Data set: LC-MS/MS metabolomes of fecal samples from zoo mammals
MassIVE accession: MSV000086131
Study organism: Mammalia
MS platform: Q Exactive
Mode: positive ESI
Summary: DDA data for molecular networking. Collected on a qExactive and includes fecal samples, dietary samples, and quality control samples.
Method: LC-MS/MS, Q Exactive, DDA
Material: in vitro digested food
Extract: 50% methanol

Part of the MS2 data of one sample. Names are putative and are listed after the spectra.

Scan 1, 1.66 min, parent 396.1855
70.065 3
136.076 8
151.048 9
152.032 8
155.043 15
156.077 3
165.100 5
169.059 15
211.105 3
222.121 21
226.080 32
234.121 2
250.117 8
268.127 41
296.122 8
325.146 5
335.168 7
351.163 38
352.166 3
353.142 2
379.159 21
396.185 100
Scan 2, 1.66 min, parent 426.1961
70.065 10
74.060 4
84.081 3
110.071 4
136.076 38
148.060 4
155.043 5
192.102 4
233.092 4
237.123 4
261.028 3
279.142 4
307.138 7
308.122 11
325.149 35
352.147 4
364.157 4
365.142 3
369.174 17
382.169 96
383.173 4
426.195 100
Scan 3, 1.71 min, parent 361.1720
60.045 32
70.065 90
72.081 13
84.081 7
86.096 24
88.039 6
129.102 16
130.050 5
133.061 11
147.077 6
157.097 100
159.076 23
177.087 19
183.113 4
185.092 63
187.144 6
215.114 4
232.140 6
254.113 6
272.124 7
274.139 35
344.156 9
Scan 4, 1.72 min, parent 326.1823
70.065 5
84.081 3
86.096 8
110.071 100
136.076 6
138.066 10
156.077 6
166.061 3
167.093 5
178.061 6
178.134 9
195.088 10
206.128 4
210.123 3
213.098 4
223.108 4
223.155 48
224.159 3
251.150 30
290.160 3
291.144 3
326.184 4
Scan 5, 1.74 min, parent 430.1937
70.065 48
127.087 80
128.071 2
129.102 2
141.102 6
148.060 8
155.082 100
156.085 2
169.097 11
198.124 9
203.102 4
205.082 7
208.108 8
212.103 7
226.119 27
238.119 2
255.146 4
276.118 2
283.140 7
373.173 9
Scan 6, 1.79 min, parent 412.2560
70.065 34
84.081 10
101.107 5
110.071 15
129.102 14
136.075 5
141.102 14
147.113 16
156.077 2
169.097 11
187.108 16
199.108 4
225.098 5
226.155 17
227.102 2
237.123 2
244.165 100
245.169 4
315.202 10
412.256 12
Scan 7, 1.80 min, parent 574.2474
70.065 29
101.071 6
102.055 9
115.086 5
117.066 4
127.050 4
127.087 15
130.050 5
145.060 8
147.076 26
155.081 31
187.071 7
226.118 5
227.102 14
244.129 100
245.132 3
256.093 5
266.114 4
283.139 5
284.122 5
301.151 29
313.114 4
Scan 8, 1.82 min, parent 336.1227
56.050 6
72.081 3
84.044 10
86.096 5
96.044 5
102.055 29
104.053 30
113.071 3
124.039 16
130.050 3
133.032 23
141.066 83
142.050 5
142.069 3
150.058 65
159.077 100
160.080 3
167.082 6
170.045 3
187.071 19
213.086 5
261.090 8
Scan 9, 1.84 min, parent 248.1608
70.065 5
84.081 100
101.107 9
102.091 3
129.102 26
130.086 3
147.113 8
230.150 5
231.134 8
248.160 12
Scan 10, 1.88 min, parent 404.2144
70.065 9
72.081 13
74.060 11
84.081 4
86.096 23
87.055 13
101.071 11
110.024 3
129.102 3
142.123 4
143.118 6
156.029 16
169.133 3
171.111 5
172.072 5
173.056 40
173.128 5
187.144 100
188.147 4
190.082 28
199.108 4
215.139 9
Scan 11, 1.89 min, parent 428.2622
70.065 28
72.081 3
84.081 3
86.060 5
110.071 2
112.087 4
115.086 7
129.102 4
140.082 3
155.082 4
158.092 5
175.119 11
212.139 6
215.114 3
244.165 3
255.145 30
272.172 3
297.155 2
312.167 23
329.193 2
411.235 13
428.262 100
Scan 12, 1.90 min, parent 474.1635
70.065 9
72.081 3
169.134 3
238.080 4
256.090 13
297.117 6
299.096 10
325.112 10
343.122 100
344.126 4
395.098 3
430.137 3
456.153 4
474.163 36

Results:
1 (396.1855): C15H27N5NaO6+; most likely C15H27N5O6 as [M+Na]+. No structure assigned. Likely class: Polypeptides.
Peak assignments: 70.065: C4H8N+; 136.076: C8H10NO+; 151.048: C5H8N2NaO2+; 152.032: C5H7NNaO3+; 155.043: C4H8N2NaO3+; 165.100: C7H14N2NaO+; 169.059: C5H10N2NaO3+; 211.105: C8H16N2NaO3+; 222.121: C9H17N3NaO2+; 226.080: C7H13N3NaO4+; 234.121: C10H17N3NaO2+; 250.117: C10H17N3NaO3+; 268.127: C10H19N3NaO4+; 296.122: C11H19N3NaO5+; 335.168: C14H24N4NaO4+ (CH3NO2 lost); 351.163: C14H24N4NaO5+ (CH3NO lost); 353.142: C13H22N4NaO6+ (C2H5N lost); 379.159: C15H24N4NaO6+ (NH3 lost); 396.185: C15H27N5NaO6+ precursor
2 (426.1961): C16H29N5NaO7+; most likely C16H29N5O7 as [M+Na]+. No structure assigned. Likely class: Polypeptides.
Peak assignments: 70.065: C4H8N+; 110.071: C5H8N3+; 136.076: C8H10NO+; 155.043: C4H8N2NaO3+; 233.092: C12H13N2O3+; 279.142: C11H20N4NaO3+; 307.138: C12H20N4NaO4+; 308.122: C12H19N3NaO5+; 325.149: C12H22N4NaO5+; 352.147: C14H23N3NaO6+ (C2H6N2O lost); 369.174: C14H26N4NaO6+ (C2H3NO lost); 382.169: C14H25N5NaO6+ (C2H4O lost); 426.195: C16H29N5NaO7+ precursor
3 (361.1720): C14H25N4O7+; most likely C14H24N4O7 as [M+H]+. No structure assigned.
Peak assignments: 60.045: C2H6NO+; 70.065: C4H8N+; 72.081: C4H10N+; 84.081: C5H10N+; 86.096: C5H12N+; 88.039: C3H6NO2+; 129.102: C6H13N2O+; 130.050: C5H8NO3+; 133.061: C4H9N2O3+; 147.077: C5H11N2O3+; 157.097: C7H13N2O2+; 159.076: C6H11N2O3+; 177.087: C6H13N2O4+; 185.092: C8H13N2O3+; 187.144: C9H19N2O2+; 254.113: C11H16N3O4+; 272.124: C11H18N3O5+ (C3H7NO2 lost); 274.139: C11H20N3O5+ (C3H5NO2 lost)
4 (326.1823): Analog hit: Histidinyl-Isoleucine | CCC(C)C(NC(=O)C(N)Cc1c[nH]cn1)C(=O)O | [M+H]+ | delta +57.0215 | +C2H3NO. 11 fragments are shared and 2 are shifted. Ion C14H24N5O4+, neutral C14H23N5O4. Probably a glycine residue added; the site is not known. The link is tentative.
Peak assignments: 70.065: C4H8N+; 84.081: C5H10N+; 86.096: C5H12N+; 110.071: C5H8N3+; 136.076: C8H10NO+; 138.066: C6H8N3O+; 156.077: C6H10N3O2+; 166.061: C7H8N3O2+; 167.093: C7H11N4O+; 178.134: C10H16N3+; 195.088: C8H11N4O2+; 206.128: C11H16N3O+; 213.098: C8H13N4O3+; 223.155: C11H19N4O+; 251.150: C12H19N4O2+ (C2H5NO2 lost); 326.184: C14H24N5O4+ precursor
5 (430.1937): C17H28N5O8+; most likely C17H27N5O8 as [M+H]+. No structure assigned. Likely class: Polypeptides.
Peak assignments: 70.065: C4H8N+; 127.087: C6H11N2O+; 141.102: C7H13N2O+; 148.060: C5H10NO4+; 155.082: C7H11N2O2+; 169.097: C8H13N2O2+; 198.124: C9H16N3O2+; 205.082: C7H13N2O5+; 208.108: C10H14N3O2+; 212.103: C9H14N3O3+; 226.119: C10H16N3O3+; 255.146: C11H19N4O3+; 283.140: C12H19N4O4+; 373.173: C15H25N4O7+ (C2H3NO lost)
Chance of each structure for C17H27N5O8 [M+H]+: CC(NC(=O)C1CCCN1C(=O)CN)C(=O)NCC(=O)NC(CCC(=O)O)C(=O)O (in silico) (0.22); something else (0.78)
6 (412.2560): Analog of prolylprolyllysine (NCCCCC(NC(=O)C1CCCN1C(=O)C1CCCN1)C(=O)O); mass difference +71.0371, +C3H5NO. (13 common, 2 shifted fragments) Likely C19H33N5O5, observed as [M+H]+. The link is tentative.
Peak assignments: 70.065: C4H8N+; 84.081: C5H10N+; 101.107: C5H13N2+; 110.071: C5H8N3+; 129.102: C6H13N2O+; 136.075: C8H10NO+; 141.102: C7H13N2O+; 147.113: C6H15N2O2+; 156.077: C6H10N3O2+; 169.097: C8H13N2O2+; 187.108: C8H15N2O3+; 226.155: C11H20N3O2+; 244.165: C11H22N3O3+; 315.202: C14H27N4O4+ (C5H7NO lost); 412.256: C19H34N5O5+ precursor
7 (574.2474): C22H36N7O11+; most likely C22H35N7O11 as [M+H]+. No structure assigned. Likely class: Polypeptides.
Peak assignments: 70.065: C4H8N+; 101.071: C4H9N2O+; 102.055: C4H8NO2+; 115.086: C5H11N2O+; 117.066: C4H9N2O2+; 127.087: C6H11N2O+; 130.050: C5H8NO3+; 145.060: C5H9N2O3+; 147.076: C5H11N2O3+; 155.081: C7H11N2O2+; 187.071: C7H11N2O4+; 226.118: C10H16N3O3+; 227.102: C10H15N2O4+; 244.129: C10H18N3O4+; 266.114: C12H16N3O4+; 301.151: C12H21N4O5+
Chance of each structure for C22H35N7O11 [M+H]+: NCC(=O)NC(CO)C(=O)NC(CCC(=O)O)C(=O)NCC(=O)N1CCCC1C(=O)NC(CCC(N)=O)C(=O)O (in silico) (0.10); something else (0.90)
8 (336.1227): C12H22N3O6S+; most likely C12H21N3O6S as [M+H]+. No structure assigned. Likely class: Carboxylic acids and derivatives.
Peak assignments: 56.050: C3H6N+; 84.044: C4H6NO+; 86.096: C5H12N+; 96.044: C5H6NO+; 102.055: C4H8NO2+; 104.053: C4H10NS+; 124.039: C6H6NO2+; 133.032: C5H9O2S+; 141.066: C6H9N2O2+; 142.050: C6H8NO3+; 150.058: C5H12NO2S+; 159.077: C6H11N2O3+; 167.082: C8H11N2O2+; 187.071: C7H11N2O4+; 213.086: C9H13N2O4+; 261.090: C10H17N2O4S+ (C2H5NO2 lost)
Chance of each structure for C12H21N3O6S [M+H]+: Gly-Glu-Met, CSCCC(NC(=O)C(CCC(=O)O)NC(=O)CN)C(=O)O (0.48); something else (0.52)
9 (248.1608): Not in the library, but it fragments like Lysyl-serine (NCCCCC(N)C(=O)NC(CO)C(=O)O) offset by +14.0157 = +CH2. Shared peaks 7, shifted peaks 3. Likely C10H21N3O4, observed as [M+H]+. Probably one more CH2 (methylated form or homolog); the site is not known.
Peak assignments: 70.065: C4H8N+; 84.081: C5H10N+; 101.107: C5H13N2+; 102.091: C5H12NO+; 129.102: C6H13N2O+; 130.086: C6H12NO2+; 147.113: C6H15N2O2+; 230.150: C10H20N3O3+ (H2O lost); 231.134: C10H19N2O4+ (NH3 lost); 248.160: C10H22N3O4+ precursor
10 (404.2144): C16H30N5O7+; most likely C16H29N5O7 as [M+H]+. No structure assigned.
Peak assignments: 70.065: C4H8N+; 72.081: C4H10N+; 74.060: C3H8NO+; 86.096: C5H12N+; 87.055: C3H7N2O+; 101.071: C4H9N2O+; 143.118: C7H15N2O+; 156.029: C6H6NO4+; 172.072: C6H10N3O3+; 173.056: C6H9N2O4+; 173.128: C8H17N2O2+; 187.144: C9H19N2O2+; 190.082: C6H12N3O4+; 215.139: C10H19N2O3+
Chance of each structure for C16H29N5O7 [M+H]+: CC(C)CC(NC(=O)C(N)C(C)O)C(=O)NC(CC(N)=O)C(=O)NCC(=O)O (in silico) (0.08); CCC(C)C(NC(=O)C(N)C(C)O)C(=O)NC(CC(N)=O)C(=O)NCC(=O)O (in silico) (0.04); something else (0.88)
11 (428.2622): C18H34N7O5+; most likely C18H33N7O5 as [M+H]+. No structure assigned. Likely class: Polypeptides.
Peak assignments: 70.065: C4H8N+; 72.081: C4H10N+; 84.081: C5H10N+; 86.060: C4H8NO+; 110.071: C5H8N3+; 112.087: C5H10N3+; 115.086: C5H11N2O+; 129.102: C6H13N2O+; 140.082: C6H10N3O+; 155.082: C7H11N2O2+; 158.092: C6H12N3O2+; 175.119: C6H15N4O2+; 212.139: C10H18N3O2+; 215.114: C8H15N4O3+; 244.165: C11H22N3O3+; 255.145: C11H19N4O3+; 272.172: C11H22N5O3+; 297.155: C13H21N4O4+; 312.167: C13H22N5O4+; 329.193: C13H25N6O4+ (C5H9NO lost); 411.235: C18H31N6O5+ (NH3 lost); 428.262: C18H34N7O5+ precursor
12 (474.1635): C16H29N5NaO8S+; most likely C16H29N5O8S as [M+Na]+. No structure assigned. Likely class: Polypeptides.
Peak assignments: 70.065: C4H8N+; 297.117: C10H18N4NaO5+; 325.112: C11H18N4NaO6+; 343.122: C11H20N4NaO7+; 474.163: C16H29N5NaO8S+ precursor
